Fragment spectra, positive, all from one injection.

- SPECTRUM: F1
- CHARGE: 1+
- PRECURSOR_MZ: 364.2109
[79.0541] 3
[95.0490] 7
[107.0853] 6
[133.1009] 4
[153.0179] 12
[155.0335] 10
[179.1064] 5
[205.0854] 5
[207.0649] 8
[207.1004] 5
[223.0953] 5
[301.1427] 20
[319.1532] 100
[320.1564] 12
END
The ion is C20H30NO5+. Estimated probability 0.98. Retention 219 s.
Assigned peaks: 319.1532: C18H23O5+ | 301.1427: C18H21O4+ | 223.0953: C12H15O4+ | 207.1004: C12H15O3+ | 207.0649: C11H11O4+ | 205.0854: C12H13O3+ | 179.1064: C11H15O2+ | 155.0335: C7H7O4+ | 153.0179: C7H5O4+ | 133.1009: C10H13+ | 107.0853: C8H11+ | 95.0490: C6H7O+

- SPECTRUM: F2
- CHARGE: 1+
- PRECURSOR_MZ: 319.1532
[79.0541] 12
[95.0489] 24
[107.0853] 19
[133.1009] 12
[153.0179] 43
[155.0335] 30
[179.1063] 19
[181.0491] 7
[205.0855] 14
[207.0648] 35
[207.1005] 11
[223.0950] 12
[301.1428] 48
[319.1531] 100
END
The ion is C18H23O5+. Estimated probability 1.00. Retention 220 s.
Assigned peaks: 319.1531: C18H23O5+ precursor | 301.1428: C18H21O4+ | 223.0950: C12H15O4+ | 207.1005: C12H15O3+ | 207.0648: C11H11O4+ | 205.0855: C12H13O3+ | 181.0491: C9H9O4+ | 179.1063: C11H15O2+ | 155.0335: C7H7O4+ | 153.0179: C7H5O4+ | 133.1009: C10H13+ | 107.0853: C8H11+ | 95.0489: C6H7O+ | 79.0541: C6H7+

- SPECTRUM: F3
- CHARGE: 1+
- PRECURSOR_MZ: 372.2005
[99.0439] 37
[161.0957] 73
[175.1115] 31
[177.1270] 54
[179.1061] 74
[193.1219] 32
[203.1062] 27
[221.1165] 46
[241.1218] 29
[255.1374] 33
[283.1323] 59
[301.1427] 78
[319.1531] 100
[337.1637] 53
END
Ion C18H30NO7+, likely [M+NH4]+ of C18H26O7; structure open. Estimated probability 0.99. Retention 221 s.
Assigned peaks: 337.1637: C18H25O6+ | 319.1531: C18H23O5+ | 301.1427: C18H21O4+ | 283.1323: C18H19O3+ | 255.1374: C17H19O2+ | 241.1218: C16H17O2+ | 221.1165: C13H17O3+ | 203.1062: C13H15O2+ | 193.1219: C12H17O2+ | 179.1061: C11H15O2+ | 177.1270: C12H17O+ | 175.1115: C12H15O+ | 161.0957: C11H13O+ | 99.0439: C5H7O2+

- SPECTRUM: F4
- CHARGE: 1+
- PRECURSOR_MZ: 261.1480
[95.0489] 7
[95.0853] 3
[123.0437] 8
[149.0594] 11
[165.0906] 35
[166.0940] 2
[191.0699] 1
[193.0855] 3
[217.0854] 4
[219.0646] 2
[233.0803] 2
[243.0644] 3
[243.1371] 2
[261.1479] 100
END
The ion is C16H21O3+. Estimated probability 0.99. Retention 222 s.
Assigned peaks: 261.1479: C16H21O3+ precursor | 243.1371: C16H19O2+ | 217.0854: C13H13O3+ | 193.0855: C11H13O3+ | 191.0699: C11H11O3+ | 165.0906: C10H13O2+ | 149.0594: C9H9O2+ | 123.0437: C7H7O2+ | 95.0853: C7H11+ | 95.0489: C6H7O+

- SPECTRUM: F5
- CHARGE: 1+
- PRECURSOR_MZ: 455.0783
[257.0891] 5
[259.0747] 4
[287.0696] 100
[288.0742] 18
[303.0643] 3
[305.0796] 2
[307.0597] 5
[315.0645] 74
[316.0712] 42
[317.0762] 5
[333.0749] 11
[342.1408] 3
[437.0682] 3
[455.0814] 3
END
Unknown. Retention 222 s.

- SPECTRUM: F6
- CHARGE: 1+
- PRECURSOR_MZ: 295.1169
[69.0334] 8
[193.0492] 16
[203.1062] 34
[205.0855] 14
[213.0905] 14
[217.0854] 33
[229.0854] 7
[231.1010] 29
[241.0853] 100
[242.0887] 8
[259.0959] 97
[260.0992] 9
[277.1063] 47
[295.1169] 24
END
The ion is C15H19O6+. Estimated probability 1.00. Retention 222 s.
Assigned peaks: 295.1169: C15H19O6+ precursor | 277.1063: C15H17O5+ | 259.0959: C15H15O4+ | 241.0853: C15H13O3+ | 231.1010: C14H15O3+ | 229.0854: C14H13O3+ | 217.0854: C13H13O3+ | 213.0905: C14H13O2+ | 205.0855: C12H13O3+ | 203.1062: C13H15O2+ | 193.0492: C10H9O4+ | 69.0334: C4H5O+

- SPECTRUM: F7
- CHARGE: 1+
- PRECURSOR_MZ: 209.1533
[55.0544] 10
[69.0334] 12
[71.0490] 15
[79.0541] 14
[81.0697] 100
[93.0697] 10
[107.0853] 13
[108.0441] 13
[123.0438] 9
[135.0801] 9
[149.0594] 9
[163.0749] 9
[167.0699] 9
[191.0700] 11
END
The ion is C13H21O2+. Estimated probability 1.00. Retention 222 s.
Assigned peaks: 135.0801: C9H11O+ | 123.0438: C7H7O2+ | 107.0853: C8H11+ | 93.0697: C7H9+ | 81.0697: C6H9+ | 79.0541: C6H7+ | 71.0490: C4H7O+ | 69.0334: C4H5O+ | 55.0544: C4H7+

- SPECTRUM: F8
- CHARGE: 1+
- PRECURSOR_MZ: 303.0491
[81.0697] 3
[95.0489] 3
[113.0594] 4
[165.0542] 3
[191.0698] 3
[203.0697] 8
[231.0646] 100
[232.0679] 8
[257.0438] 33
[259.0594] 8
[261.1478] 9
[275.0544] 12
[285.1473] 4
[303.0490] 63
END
The ion is C15H11O7+. Estimated probability 1.00. Retention 223 s.
Assigned peaks: 303.0490: C15H11O7+ precursor | 275.0544: C14H11O6+ | 259.0594: C14H11O5+ | 257.0438: C14H9O5+ | 231.0646: C13H11O4+ | 203.0697: C12H11O3+

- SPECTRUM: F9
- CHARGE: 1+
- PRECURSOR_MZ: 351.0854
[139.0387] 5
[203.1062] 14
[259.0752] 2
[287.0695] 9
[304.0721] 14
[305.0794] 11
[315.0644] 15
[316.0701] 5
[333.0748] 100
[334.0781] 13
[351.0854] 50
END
Ion C20H15O6+, likely [M+H]+ of C20H14O6; structure open. Estimated probability 0.87. Retention 225 s.
Candidates for C20H14O6 [M+H]+, with the chance of each: 23% 4,7,8,9,10-pentahydroxy-8,9-dihydro-7H-perylen-3-one, O=C1C=Cc2c3ccc(O)c4c3c(c3ccc(O)c1c23)C(O)C(O)C4O | 20% Stemphyltoxin II, O=C1CCC2(O)c3c(ccc(O)c31)-c1ccc(O)c3c1C2C1OC1C3=O | 16% Alteichin, O=C1CC(O)C2c3c(ccc(O)c31)-c1ccc(O)c3c1C2(O)C=CC3=O | 41% something else
Assigned peaks: 351.0854: C20H15O6+ precursor | 333.0748: C20H13O5+ | 315.0644: C20H11O4+ | 305.0794: C19H13O4+ | 304.0721: C19H12O4+• | 287.0695: C19H11O3+ | 139.0387: C7H7O3+

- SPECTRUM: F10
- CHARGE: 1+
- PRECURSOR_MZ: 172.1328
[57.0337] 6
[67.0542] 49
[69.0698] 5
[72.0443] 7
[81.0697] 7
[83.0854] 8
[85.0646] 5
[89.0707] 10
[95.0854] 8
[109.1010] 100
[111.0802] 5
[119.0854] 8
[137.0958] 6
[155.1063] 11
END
Ion C9H18NO2+, likely [M+NH4]+ of C9H14O2; structure open. Estimated probability 0.92. Retention 226 s.
Assigned peaks: 155.1063: C9H15O2+ | 137.0958: C9H13O+ | 119.0854: C9H11+ | 111.0802: C7H11O+ | 109.1010: C8H13+ | 95.0854: C7H11+ | 85.0646: C5H9O+ | 83.0854: C6H11+ | 81.0697: C6H9+ | 69.0698: C5H9+ | 67.0542: C5H7+ | 57.0337: C3H5O+

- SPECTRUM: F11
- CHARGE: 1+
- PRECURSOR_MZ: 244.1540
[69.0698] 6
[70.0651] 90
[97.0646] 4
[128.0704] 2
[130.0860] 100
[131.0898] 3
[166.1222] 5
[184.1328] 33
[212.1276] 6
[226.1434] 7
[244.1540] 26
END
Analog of 3-hydroxypentanoyl proline (CCC(O)CC(=O)N1CCCC1C(=O)O); mass difference +28.0313, +C2H4. Likely C12H21NO4, observed as [M+H]+. The formula is firmer than the structure. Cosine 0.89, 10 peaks. Retention 226 s.
Assigned peaks: 244.1540: C12H22NO4+ precursor | 226.1434: C12H20NO3+ | 212.1276: C11H18NO3+ | 184.1328: C10H18NO2+ | 166.1222: C10H16NO+ | 130.0860: C6H12NO2+ | 128.0704: C6H10NO2+ | 97.0646: C6H9O+ | 70.0651: C4H8N+

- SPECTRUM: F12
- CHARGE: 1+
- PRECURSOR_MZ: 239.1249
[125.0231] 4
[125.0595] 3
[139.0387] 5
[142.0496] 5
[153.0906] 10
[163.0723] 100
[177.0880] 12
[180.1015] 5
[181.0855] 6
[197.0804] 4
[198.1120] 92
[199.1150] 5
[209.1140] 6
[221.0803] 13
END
The ion is C11H20NaO4+. This ion alone may not settle the call. Estimated probability 0.93. Retention 227 s.
Assigned peaks: 209.1140: C10H18NaO3+ | 177.0880: C9H14NaO2+ | 163.0723: C8H12NaO2+ | 153.0906: C9H13O2+

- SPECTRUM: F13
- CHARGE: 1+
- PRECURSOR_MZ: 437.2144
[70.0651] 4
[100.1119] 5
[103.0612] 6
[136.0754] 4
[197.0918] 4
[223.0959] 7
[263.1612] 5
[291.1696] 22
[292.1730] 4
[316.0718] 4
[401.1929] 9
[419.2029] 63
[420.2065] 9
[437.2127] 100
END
Ion C21H34NaO8+, likely [M+Na]+ of C21H34O8; structure open. Estimated probability 0.96. Retention 227 s.
Assigned peaks: 437.2127: C21H34NaO8+ precursor | 419.2029: C21H32NaO7+ | 263.1612: C14H24NaO3+ | 223.0959: C12H15O4+

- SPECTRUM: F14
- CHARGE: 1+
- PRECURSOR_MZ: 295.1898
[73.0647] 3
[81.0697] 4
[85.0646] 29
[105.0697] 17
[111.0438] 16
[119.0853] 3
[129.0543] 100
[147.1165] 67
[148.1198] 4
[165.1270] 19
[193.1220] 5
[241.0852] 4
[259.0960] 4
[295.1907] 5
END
The ion is C17H27O4+. Estimated probability 0.98. Retention 227 s.
Assigned peaks: 295.1907: C17H27O4+ precursor | 193.1220: C12H17O2+ | 165.1270: C11H17O+ | 147.1165: C11H15+ | 129.0543: C6H9O3+ | 111.0438: C6H7O2+ | 105.0697: C8H9+ | 85.0646: C5H9O+ | 81.0697: C6H9+

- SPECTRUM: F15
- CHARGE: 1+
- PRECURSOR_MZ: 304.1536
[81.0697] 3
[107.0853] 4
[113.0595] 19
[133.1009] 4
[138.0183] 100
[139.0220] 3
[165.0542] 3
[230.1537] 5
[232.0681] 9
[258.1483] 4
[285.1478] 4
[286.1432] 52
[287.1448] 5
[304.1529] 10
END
Ion C17H22NO4+, likely [M+H]+ of C17H21NO4; structure open. Estimated probability 0.99. Retention 228 s.
Candidates for C17H21NO4 [M+H]+, with the chance of each: 11% Solanapyrone F, CC1C=CC2CC(O)CCC2C1c1cc(N)c(C=O)c(=O)o1 | 89% something else
Assigned peaks: 304.1529: C17H22NO4+ precursor | 286.1432: C17H20NO3+ | 258.1483: C16H20NO2+ | 230.1537: C15H20NO+ | 138.0183: C6H4NO3+ | 133.1009: C10H13+ | 113.0595: C6H9O2+ | 107.0853: C8H11+

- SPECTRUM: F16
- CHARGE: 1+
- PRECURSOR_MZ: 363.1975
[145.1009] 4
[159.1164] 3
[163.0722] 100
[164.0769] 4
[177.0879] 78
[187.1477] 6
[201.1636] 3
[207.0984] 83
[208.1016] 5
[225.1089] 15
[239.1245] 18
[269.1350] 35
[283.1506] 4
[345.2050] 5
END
Ion C13H27N6O6+, likely [M+H]+ of C13H26N6O6; structure open. Estimated probability 0.93. Retention 229 s.
Candidates for C13H26N6O6 [M+H]+, with the chance of each: 46% COCN(CO)c1nc(N(CO)COC)nc(N(COC)COC)n1 | 23% COCN(COC)c1nc(N(CO)CO)nc(N(COC)COC)n1 | 31% something else
Assigned peaks: 283.1506: C11H19N6O3+ | 269.1350: C10H17N6O3+ | 177.0879: C7H9N6+ | 163.0722: C6H7N6+

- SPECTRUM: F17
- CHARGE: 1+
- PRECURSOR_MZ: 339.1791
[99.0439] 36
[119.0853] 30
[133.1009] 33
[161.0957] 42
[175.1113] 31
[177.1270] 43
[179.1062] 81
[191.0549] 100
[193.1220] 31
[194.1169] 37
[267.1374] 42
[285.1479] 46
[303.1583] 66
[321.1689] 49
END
The ion is C18H27O6+. Estimated probability 0.98. Retention 231 s.
Assigned peaks: 321.1689: C18H25O5+ | 303.1583: C18H23O4+ | 285.1479: C18H21O3+ | 267.1374: C18H19O2+ | 193.1220: C12H17O2+ | 191.0549: C7H11O6+ | 179.1062: C11H15O2+ | 177.1270: C12H17O+ | 175.1113: C12H15O+ | 161.0957: C11H13O+ | 133.1009: C10H13+ | 119.0853: C9H11+ | 99.0439: C5H7O2+

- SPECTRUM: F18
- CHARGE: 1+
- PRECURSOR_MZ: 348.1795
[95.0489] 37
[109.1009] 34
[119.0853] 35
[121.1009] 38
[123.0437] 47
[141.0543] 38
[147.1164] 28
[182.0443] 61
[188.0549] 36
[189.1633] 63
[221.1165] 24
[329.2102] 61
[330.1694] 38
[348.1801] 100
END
Ion C19H26NO5+, likely [M+H]+ of C19H25NO5; structure open. Estimated probability 0.93. Retention 232 s.
Assigned peaks: 348.1801: C19H26NO5+ precursor | 330.1694: C19H24NO4+ | 221.1165: C13H17O3+ | 189.1633: C14H21+ | 188.0549: C7H10NO5+ | 182.0443: C8H8NO4+ | 147.1164: C11H15+ | 141.0543: C7H9O3+ | 123.0437: C7H7O2+ | 121.1009: C9H13+ | 119.0853: C9H11+ | 109.1009: C8H13+ | 95.0489: C6H7O+

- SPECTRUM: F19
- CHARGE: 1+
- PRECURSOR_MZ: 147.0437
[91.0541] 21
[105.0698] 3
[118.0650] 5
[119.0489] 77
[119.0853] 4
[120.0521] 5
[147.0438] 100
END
The ion is C9H7O2+. Estimated probability 1.00. Retention 232 s.
Assigned peaks: 147.0438: C9H7O2+ precursor | 119.0489: C8H7O+ | 91.0541: C7H7+

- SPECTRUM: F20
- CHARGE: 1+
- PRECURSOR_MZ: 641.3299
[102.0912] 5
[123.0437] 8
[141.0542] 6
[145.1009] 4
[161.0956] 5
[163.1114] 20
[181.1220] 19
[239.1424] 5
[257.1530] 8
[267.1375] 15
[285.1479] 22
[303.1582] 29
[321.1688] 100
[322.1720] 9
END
The ion is C36H49O10+. Estimated probability 0.93. Retention 232 s.
Assigned peaks: 321.1688: C18H25O5+ | 303.1582: C18H23O4+ | 285.1479: C18H21O3+ | 267.1375: C18H19O2+ | 257.1530: C17H21O2+ | 239.1424: C17H19O+ | 181.1220: C11H17O2+ | 163.1114: C11H15O+ | 161.0956: C11H13O+ | 145.1009: C11H13+ | 141.0542: C7H9O3+ | 123.0437: C7H7O2+

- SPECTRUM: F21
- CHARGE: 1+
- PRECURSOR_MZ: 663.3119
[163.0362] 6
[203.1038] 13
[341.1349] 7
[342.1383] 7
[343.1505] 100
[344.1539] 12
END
The ion is C36H48NaO10+. Estimated probability 0.92. Retention 233 s.
Assigned peaks: 343.1505: C18H24NaO5+ | 341.1349: C18H22NaO5+ | 203.1038: C11H16NaO2+ | 163.0362: C7H8NaO3+

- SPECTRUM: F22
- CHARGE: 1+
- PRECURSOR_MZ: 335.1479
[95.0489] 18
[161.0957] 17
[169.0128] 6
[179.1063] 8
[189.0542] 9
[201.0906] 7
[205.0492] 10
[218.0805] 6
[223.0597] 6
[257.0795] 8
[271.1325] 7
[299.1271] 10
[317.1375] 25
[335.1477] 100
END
The ion is C18H23O6+. Estimated probability 0.98. Retention 234 s.
Assigned peaks: 335.1477: C18H23O6+ precursor | 317.1375: C18H21O5+ | 299.1271: C18H19O4+ | 271.1325: C17H19O3+ | 257.0795: C15H13O4+ | 223.0597: C11H11O5+ | 205.0492: C11H9O4+ | 201.0906: C13H13O2+ | 189.0542: C11H9O3+ | 179.1063: C11H15O2+ | 169.0128: C7H5O5+ | 161.0957: C11H13O+ | 95.0489: C6H7O+

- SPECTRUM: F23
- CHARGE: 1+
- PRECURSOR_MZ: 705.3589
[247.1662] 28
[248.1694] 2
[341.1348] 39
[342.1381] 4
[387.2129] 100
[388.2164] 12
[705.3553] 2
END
No confident match or formula. Retention 235 s.

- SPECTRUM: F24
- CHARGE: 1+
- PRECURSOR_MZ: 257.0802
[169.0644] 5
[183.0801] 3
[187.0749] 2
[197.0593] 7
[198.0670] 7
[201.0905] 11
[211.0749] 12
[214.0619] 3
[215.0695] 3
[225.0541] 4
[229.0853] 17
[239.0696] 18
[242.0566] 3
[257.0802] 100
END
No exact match. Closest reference: (R)Semivioxanthin, COc1cc(O)c2c(O)c3c(cc2c1)CC(C)OC3=O ([M+H]+ 275.0914), shifted by -18.0106 (-H2O). Ion formula C15H13O4+. Treat the relationship as a lead only. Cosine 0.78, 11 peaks. Retention 235 s.
Assigned peaks: 257.0802: C15H13O4+ precursor | 242.0566: C14H10O4+• | 239.0696: C15H11O3+ | 229.0853: C14H13O3+ | 225.0541: C14H9O3+ | 214.0619: C13H10O3+• | 211.0749: C14H11O2+ | 201.0905: C13H13O2+ | 198.0670: C13H10O2+• | 197.0593: C13H9O2+ | 187.0749: C12H11O2+ | 183.0801: C13H11O+

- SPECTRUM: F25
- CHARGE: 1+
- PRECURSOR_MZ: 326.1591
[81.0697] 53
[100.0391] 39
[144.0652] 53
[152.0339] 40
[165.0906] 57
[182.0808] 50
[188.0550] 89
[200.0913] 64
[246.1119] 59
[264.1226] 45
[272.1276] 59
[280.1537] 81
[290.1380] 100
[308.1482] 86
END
Ion C16H24NO6+, likely [M+H]+ of C16H23NO6; structure open. Estimated probability 0.98. Retention 235 s.
Assigned peaks: 308.1482: C16H22NO5+ | 290.1380: C16H20NO4+ | 280.1537: C15H22NO4+ | 272.1276: C16H18NO3+ | 264.1226: C14H18NO4+ | 246.1119: C14H16NO3+ | 200.0913: C9H14NO4+ | 188.0550: C7H10NO5+ | 182.0808: C9H12NO3+ | 165.0906: C10H13O2+ | 152.0339: C7H6NO3+ | 144.0652: C6H10NO3+ | 100.0391: C4H6NO2+ | 81.0697: C6H9+

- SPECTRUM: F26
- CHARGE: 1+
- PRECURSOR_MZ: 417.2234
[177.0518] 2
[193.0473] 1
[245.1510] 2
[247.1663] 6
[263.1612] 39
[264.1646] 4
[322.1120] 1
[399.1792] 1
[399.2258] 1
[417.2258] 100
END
Ion C22H34NaO6+, likely [M+Na]+ of C22H34O6; structure open. Likely class: Prenol lipids. Estimated probability 0.98. Retention 235 s.
Candidates for C22H34O6 [M+Na]+, with the chance of each: 15% Guignardone W, COC1CC(O)C2=C(CC3C(C(C)=CCC(O)C(C)(C)O)CCC3(C)O2)C1=O | 85% something else
Assigned peaks: 417.2258: C22H34NaO6+ precursor | 263.1612: C14H24NaO3+ | 247.1663: C14H24NaO2+ | 245.1510: C14H22NaO2+ | 177.0518: C8H10NaO3+

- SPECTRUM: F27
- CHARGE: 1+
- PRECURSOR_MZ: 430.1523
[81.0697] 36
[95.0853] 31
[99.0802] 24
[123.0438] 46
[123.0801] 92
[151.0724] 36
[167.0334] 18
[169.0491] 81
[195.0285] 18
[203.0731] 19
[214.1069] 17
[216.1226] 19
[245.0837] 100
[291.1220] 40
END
The ion is C19H28NO8S+. Estimated probability 1.00. Retention 235 s.
Assigned peaks: 291.1220: C16H19O5+ | 245.0837: C11H17O4S+ | 216.1226: C10H18NO4+ | 214.1069: C10H16NO4+ | 203.0731: C9H15O3S+ | 195.0285: C9H7O5+ | 169.0491: C8H9O4+ | 167.0334: C8H7O4+ | 123.0801: C8H11O+ | 123.0438: C7H7O2+ | 99.0802: C6H11O+ | 95.0853: C7H11+ | 81.0697: C6H9+

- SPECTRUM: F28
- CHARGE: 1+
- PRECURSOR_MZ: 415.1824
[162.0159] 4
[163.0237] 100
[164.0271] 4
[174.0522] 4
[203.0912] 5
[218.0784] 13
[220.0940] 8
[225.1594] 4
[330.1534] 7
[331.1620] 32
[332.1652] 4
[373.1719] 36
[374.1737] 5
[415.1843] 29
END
Unknown. Retention 238 s.

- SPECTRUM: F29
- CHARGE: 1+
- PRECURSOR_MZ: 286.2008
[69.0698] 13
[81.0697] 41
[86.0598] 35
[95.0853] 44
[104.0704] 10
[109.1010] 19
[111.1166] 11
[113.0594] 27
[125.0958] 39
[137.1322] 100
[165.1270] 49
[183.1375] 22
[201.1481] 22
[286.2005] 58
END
The ion is C15H28NO4+. Estimated probability 1.00. Retention 239 s.
Assigned peaks: 286.2005: C15H28NO4+ precursor | 201.1481: C11H21O3+ | 183.1375: C11H19O2+ | 165.1270: C11H17O+ | 137.1322: C10H17+ | 125.0958: C8H13O+ | 113.0594: C6H9O2+ | 111.1166: C8H15+ | 109.1010: C8H13+ | 104.0704: C4H10NO2+ | 95.0853: C7H11+ | 86.0598: C4H8NO+ | 81.0697: C6H9+ | 69.0698: C5H9+

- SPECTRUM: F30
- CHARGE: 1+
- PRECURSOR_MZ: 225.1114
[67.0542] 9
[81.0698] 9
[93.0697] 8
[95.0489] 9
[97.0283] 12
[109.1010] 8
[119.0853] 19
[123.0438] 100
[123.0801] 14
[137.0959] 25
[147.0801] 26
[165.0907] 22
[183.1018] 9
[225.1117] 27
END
Ion C12H17O4+, likely [M+H]+ of C12H16O4; structure open. Estimated probability 0.98. Retention 242 s.
Assigned peaks: 225.1117: C12H17O4+ precursor | 183.1018: C10H15O3+ | 165.0907: C10H13O2+ | 147.0801: C10H11O+ | 137.0959: C9H13O+ | 123.0801: C8H11O+ | 123.0438: C7H7O2+ | 119.0853: C9H11+ | 109.1010: C8H13+ | 97.0283: C5H5O2+ | 95.0489: C6H7O+ | 93.0697: C7H9+ | 81.0698: C6H9+ | 67.0542: C5H7+

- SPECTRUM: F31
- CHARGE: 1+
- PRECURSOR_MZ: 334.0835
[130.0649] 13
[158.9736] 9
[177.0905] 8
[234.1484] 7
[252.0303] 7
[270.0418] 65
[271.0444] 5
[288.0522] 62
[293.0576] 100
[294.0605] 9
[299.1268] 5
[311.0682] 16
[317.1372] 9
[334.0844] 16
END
No confident match or formula. Retention 242 s.

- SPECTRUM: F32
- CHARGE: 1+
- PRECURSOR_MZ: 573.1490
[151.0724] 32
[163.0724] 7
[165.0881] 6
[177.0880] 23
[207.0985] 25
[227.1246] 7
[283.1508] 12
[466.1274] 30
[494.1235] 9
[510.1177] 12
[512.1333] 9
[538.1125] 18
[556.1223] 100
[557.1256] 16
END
Ion C30H25N2O10+, likely [M+NH4]+ of C30H21NO10; structure open. Estimated probability 0.94. Retention 246 s.
Assigned peaks: 556.1223: C30H22NO10+ | 538.1125: C30H20NO9+ | 512.1333: C29H22NO8+ | 510.1177: C29H20NO8+ | 494.1235: C29H20NO7+ | 466.1274: C28H20NO6+

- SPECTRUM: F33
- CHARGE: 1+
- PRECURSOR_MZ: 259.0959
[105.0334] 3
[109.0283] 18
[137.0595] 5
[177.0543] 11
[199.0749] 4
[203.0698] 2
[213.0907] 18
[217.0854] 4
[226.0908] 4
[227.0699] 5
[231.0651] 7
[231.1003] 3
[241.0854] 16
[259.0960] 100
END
The ion is C15H15O4+. Estimated probability 1.00. Retention 247 s.
Assigned peaks: 259.0960: C15H15O4+ precursor | 241.0854: C15H13O3+ | 231.1003: C14H15O3+ | 231.0651: C13H11O4+ | 227.0699: C14H11O3+ | 217.0854: C13H13O3+ | 213.0907: C14H13O2+ | 203.0698: C12H11O3+ | 199.0749: C13H11O2+ | 177.0543: C10H9O3+ | 137.0595: C8H9O2+ | 109.0283: C6H5O2+ | 105.0334: C7H5O+

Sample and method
MS platform: Q Exactive
Run type: pooled QC
Method: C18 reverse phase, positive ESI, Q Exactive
Dataset: Chemical and Genetic Fungal Diversity
